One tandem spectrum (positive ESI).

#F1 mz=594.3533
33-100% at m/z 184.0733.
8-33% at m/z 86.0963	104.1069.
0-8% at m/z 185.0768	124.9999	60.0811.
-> The ion is C30H54NNaO7P+. Another ion of the same compound would help confirm this. It comes off at 5.2 min.
Peaks: 86.0963: C5H12N+; 104.1069: C5H14NO+

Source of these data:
Source: Homo sapiens
MS platform: Q Exactive
Preparation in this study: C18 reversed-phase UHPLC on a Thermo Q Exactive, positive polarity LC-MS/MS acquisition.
Method: C18 RP-UHPLC, positive mode, Q Exactive
Material: blood plasma
Data set: ONR HumanStudy
Tags: Sleep
Repository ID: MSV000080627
